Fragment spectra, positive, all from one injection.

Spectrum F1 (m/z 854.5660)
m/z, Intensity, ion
86.0964, 214, C5H12N+
124.9999, 181, 
146.9821, 23, 
184.0741, 999, 
185.0758, 54, 
Lipid PC 42:10 (C50H80NO8P, [M+H]+); chains and positions are not fixed. It comes off at 312 s.

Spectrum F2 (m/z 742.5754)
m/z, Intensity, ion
86.0963, 290, C5H12N+
125.0005, 204, 
184.0740, 999, 
185.0779, 47, 
599.4964, 35, 
742.5749, 26, C42H81NO7P+ (precursor)
Level 3: PC O-34:3 | C42H80NO7P | [M+H]+. It comes off at 345 s.

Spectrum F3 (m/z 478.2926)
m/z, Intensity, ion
79.0549, 343, C6H7+
81.0710, 999, C6H9+
85.0272, 154, C4H5O2+
86.0973, 308, 
87.1004, 167, 
93.0672, 326, 
95.0837, 739, 
97.1020, 163, C7H13+
102.0883, 145, 
110.0974, 150, C7H12N+
116.9955, 211, 
124.9988, 211, 
129.0765, 176, 
137.0983, 154, 
140.9841, 145, 
153.0853, 202, 
156.9760, 154, 
164.0474, 158, C5H11NO3P+
164.1519, 202, 
190.9266, 150, 
199.9356, 194, 
205.0133, 167, 
212.0489, 224, 
337.2750, 590, C21H37O3+
338.2715, 352, C20H36NO3+
339.2908, 185, C21H39O3+
341.3062, 383, C21H41O3+
464.0978, 150, 
Lipid: LPE 18:2 (C23H44NO7P, [M+H]+). It comes off at 263 s.

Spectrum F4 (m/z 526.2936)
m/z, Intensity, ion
79.0547, 937, C6H7+
81.0694, 450, C6H9+
82.0757, 118, 
86.0965, 132, C5H12N+
91.0546, 999, C7H7+
93.0702, 601, C7H9+
95.0506, 162, C6H7O+
95.0868, 443, C7H11+
104.1055, 198, 
105.0447, 342, 
105.0702, 412, C8H9+
106.0742, 105, 
107.0852, 132, C8H11+
117.0700, 419, C9H9+
119.0861, 465, C9H11+
125.0001, 300, 
129.0699, 186, C10H9+
131.0868, 249, C10H11+
133.1015, 121, C10H13+
145.1028, 222, C11H13+
147.1188, 99, 
157.0986, 95, 
159.1191, 182, 
184.0755, 341, 
385.2747, 793, C25H37O3+
386.2757, 243, 
387.2888, 277, C25H39O3+
389.3075, 148, C25H41O3+
Composition C27H45NO7P+; not identified further. It comes off at 302 s.

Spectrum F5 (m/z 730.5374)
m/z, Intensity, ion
86.0963, 224, C5H12N+
124.9998, 188, 
184.0741, 999, 
185.0776, 51, 
Lipid: PC 32:2 (C40H76NO8P, [M+H]+). It comes off at 308 s.

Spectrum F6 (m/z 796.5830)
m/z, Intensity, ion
86.0961, 228, C5H12N+
87.0992, 20, 
124.9999, 213, 
184.0736, 999, 
185.0774, 89, 
Composition C45H83NO8P+; not identified further. Class: Glycerophospholipids. It comes off at 346 s.

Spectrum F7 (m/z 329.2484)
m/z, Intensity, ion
79.0539, 834, C6H7+
81.0714, 355, C6H9+
91.0546, 747, C7H7+
93.0718, 782, 
95.0485, 386, C6H7O+
95.0851, 448, C7H11+
97.1055, 304, 
105.0449, 278, 
105.0694, 999, C8H9+
107.0856, 489, C8H11+
109.0985, 417, 
117.0714, 288, C9H9+
119.0562, 355, 
119.0871, 690, C9H11+
128.0612, 386, 
131.0857, 433, C10H11+
133.1017, 525, C10H13+
145.1067, 330, 
157.0999, 335, 
159.1183, 422, C12H15+
161.1322, 355, C12H17+
171.1168, 396, C13H15+
174.1445, 304, 
176.1576, 293, 
187.1491, 520, C14H19+
213.1616, 293, 
310.2962, 288, 
329.2449, 463, C22H33O2+ (precursor)
Composition C22H33O2+; not identified further. It comes off at 229 s.

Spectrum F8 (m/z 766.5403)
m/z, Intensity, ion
79.0544, 215, C6H7+
81.0700, 179, C6H9+
83.0861, 75, C6H11+
86.0968, 348, C5H12N+
87.0989, 54, 
91.0541, 174, C7H7+
93.0704, 190, C7H9+
95.0860, 183, C7H11+
97.1005, 45, C7H13+
105.0702, 138, C8H9+
107.0850, 55, C8H11+
109.1025, 51, C8H13+
117.0712, 47, C9H9+
119.0864, 114, C9H11+
121.1010, 44, C9H13+
125.0004, 291, 
131.0863, 78, C10H11+
133.1010, 60, C10H13+
145.1045, 41, 
184.0748, 999, 
185.0775, 151, 
186.0792, 116, 
623.5063, 73, 
625.5215, 261, C41H69O4+
626.5261, 143, C37H73NO4P+
627.5294, 79, 
628.5494, 44, 
766.5383, 55, C43H77NO8P+ (precursor)
Composition C43H77NO8P+; not identified further. It comes off at 383 s.

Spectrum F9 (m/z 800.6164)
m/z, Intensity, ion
86.0968, 220, C5H12N+
125.0000, 154, 
184.0749, 999, 
185.0783, 71, 
C45H87NO8P+; most likely C45H86NO8P as [M+H]+. No structure assigned. Class: Glycerophospholipids. It comes off at 410 s.

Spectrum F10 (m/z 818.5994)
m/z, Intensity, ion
86.0959, 193, C5H12N+
125.0002, 178, 
184.0739, 999, 
185.0764, 61, 
C48H85NO7P+; most likely C48H84NO7P as [M+H]+. No structure assigned. Class: Glycerophospholipids. It comes off at 346 s.

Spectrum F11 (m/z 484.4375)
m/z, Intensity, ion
75.1007, 21, 
79.0523, 22, 
84.0813, 49, C5H10N+
85.0285, 999, C4H5O2+
85.1016, 48, C6H13+
86.0307, 83, 
104.1089, 31, 
108.0485, 21, 
109.0985, 36, 
110.0754, 29, 
120.0850, 22, 
122.1116, 20, 
144.1038, 40, 
155.1071, 21, 
179.1767, 34, 
323.3281, 27, 
341.3092, 103, 
342.3100, 24, 
425.3604, 31, 
466.3221, 23, 
484.4370, 325, C29H58NO4+ (precursor)
Lipid: CAR 22:0 (C29H57NO4, [M+H]+). It comes off at 248 s.

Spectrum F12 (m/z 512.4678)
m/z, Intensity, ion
84.0797, 61, C5H10N+
84.8887, 23, 
85.0285, 999, C4H5O2+
91.0530, 21, 
98.0958, 28, 
144.1003, 71, 
186.0912, 26, 
209.0288, 27, 
226.0840, 26, 
228.9801, 40, 
241.2213, 25, 
305.1144, 21, 
351.3683, 31, 
453.3858, 48, 
475.9196, 23, 
510.4930, 29, 
512.4701, 294, C31H62NO4+ (precursor)
Composition C31H62NO4+; not identified further. It comes off at 305 s.

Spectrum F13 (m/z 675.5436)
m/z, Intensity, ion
86.0962, 259, C5H12N+
104.1069, 34, 
125.0001, 191, 
184.0741, 999, 
185.0779, 67, 
675.5508, 24, C37H76N2O6P+ (precursor)
[M+H]+ of SM 32:1;O2, C37H75N2O6P (rule-based lipid annotation). It comes off at 268 s.

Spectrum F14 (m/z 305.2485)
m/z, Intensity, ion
79.0543, 934, C6H7+
81.0697, 999, C6H9+
84.0473, 130, 
91.0551, 771, C7H7+
93.0690, 524, C7H9+
95.0850, 922, C7H11+
105.0451, 324, 
105.0701, 567, C8H9+
106.0478, 240, 
108.0916, 120, 
109.1011, 342, C8H13+
110.0730, 117, 
117.0697, 574, C9H9+
119.0864, 280, C9H11+
125.0077, 157, 
131.0833, 240, 
134.1017, 136, 
135.1148, 136, 
142.0794, 123, 
147.1160, 244, C11H15+
149.0985, 166, 
171.1190, 278, 
181.0743, 114, 
189.1628, 237, C14H21+
201.1567, 126, 
235.1652, 188, 
259.2402, 111, C19H31+ (loss of CH2O2)
305.2491, 672, C20H33O2+ (precursor)
Composition C20H33O2+; not identified further. It comes off at 232 s.

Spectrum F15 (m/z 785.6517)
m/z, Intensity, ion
86.0965, 196, C5H12N+
125.0005, 168, 
184.0743, 999, 
185.0774, 48, 
[M+H]+ of SM 40:2;O2, C45H89N2O6P (rule-based lipid annotation). It comes off at 535 s.

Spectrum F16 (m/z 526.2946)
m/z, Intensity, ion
79.0546, 760, C6H7+
81.0701, 557, C6H9+
86.0965, 325, C5H12N+
91.0545, 999, C7H7+
93.0703, 354, C7H9+
95.0494, 293, C6H7O+
95.0862, 182, C7H11+
98.9845, 193, H4O4P+
104.1066, 160, C5H14NO+
105.0448, 317, 
105.0707, 391, C8H9+
107.0855, 141, C8H11+
115.0575, 93, 
117.0699, 248, C9H9+
119.0861, 330, C9H11+
125.0007, 348, 
128.0622, 103, 
129.0722, 103, 
131.0851, 251, C10H11+
133.1014, 117, C10H13+
145.1014, 110, C11H13+
184.0735, 343, 
385.2747, 956, C25H37O3+
386.2803, 220, 
387.2895, 160, C25H39O3+
389.3089, 83, C25H41O3+
524.3737, 76, 
526.2931, 148, C27H45NO7P+ (precursor)
Composition C27H45NO7P+; not identified further. It comes off at 263 s.

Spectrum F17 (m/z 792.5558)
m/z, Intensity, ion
79.0546, 292, C6H7+
81.0700, 239, C6H9+
83.0856, 62, C6H11+
85.1013, 114, C6H13+
86.0969, 265, C5H12N+
91.0544, 328, C7H7+
93.0702, 201, C7H9+
95.0858, 210, C7H11+
98.9843, 52, H4O4P+
105.0445, 49, 
105.0701, 168, C8H9+
107.0860, 73, C8H11+
109.1021, 87, C8H13+
117.0708, 106, C9H9+
119.0868, 137, C9H11+
125.0008, 186, 
131.0865, 148, C10H11+
133.1020, 74, C10H13+
145.1024, 86, C11H13+
184.0745, 999, 
185.0776, 132, 
310.3114, 113, C20H40NO+
341.3073, 84, C21H41O3+
354.2814, 59, C24H36NO+
651.5363, 812, C43H71O4+
652.5396, 377, 
653.5491, 116, 
792.5603, 66, C45H79NO8P+ (precursor)
Composition C45H79NO8P+; not identified further. Class: Glycerophospholipids. It comes off at 404 s.

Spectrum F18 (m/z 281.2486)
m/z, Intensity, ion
79.0542, 459, C6H7+
81.0695, 999, C6H9+
82.0751, 89, 
83.0462, 78, 
83.0847, 479, C6H11+
85.1017, 98, C6H13+
91.0533, 226, C7H7+
93.0711, 179, C7H9+
95.0867, 280, C7H11+
97.0637, 101, C6H9O+
97.1010, 164, C7H13+
105.0709, 190, C8H9+
107.0817, 143, 
109.1028, 155, C8H13+
115.0534, 76, 
119.0825, 98, 
123.1201, 159, 
135.1183, 137, C10H15+
137.0992, 87, 
149.1317, 110, C11H17+
153.1245, 80, 
154.1225, 76, 
156.1440, 74, 
160.9895, 65, 
161.1347, 78, 
170.1561, 72, 
211.1717, 67, 
263.2389, 65, C18H31O+ (loss of H2O)
Composition C18H33O2+; not identified further. It comes off at 233 s.

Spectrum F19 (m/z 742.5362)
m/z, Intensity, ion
81.0703, 177, C6H9+
86.0974, 274, C5H12N+
91.0538, 145, C7H7+
93.0705, 70, C7H9+
95.0864, 132, C7H11+
97.0665, 52, 
97.1023, 35, 
104.1106, 34, 
107.0887, 43, 
109.1034, 38, 
117.0699, 31, 
119.0878, 53, 
125.0000, 168, 
126.0070, 29, 
131.0839, 43, 
135.1162, 32, 
184.0754, 999, 
185.0772, 45, 
265.2515, 34, 
306.2797, 39, 
308.3008, 41, 
313.2787, 63, 
330.2829, 32, 
385.2799, 29, 
599.5104, 124, 
600.5058, 46, 
601.5210, 279, C39H69O4+
602.5232, 98, 
Composition C41H77NO8P+; not identified further. It comes off at 378 s.

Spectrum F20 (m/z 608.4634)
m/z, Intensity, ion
86.0967, 435, C5H12N+
98.9844, 47, H4O4P+
104.1072, 211, C5H14NO+
125.0001, 359, 
184.0746, 999, 
185.0759, 46, 
608.4619, 96, C32H67NO7P+ (precursor)
LPC 24:0, C32H66NO7P, [M+H]+; lysophosphatidylcholine by its class-specific fragments. It comes off at 266 s.

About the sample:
Organism: Mus musculus
Instrument: maXis
Material: heart tissue
Health: uninfected control
Data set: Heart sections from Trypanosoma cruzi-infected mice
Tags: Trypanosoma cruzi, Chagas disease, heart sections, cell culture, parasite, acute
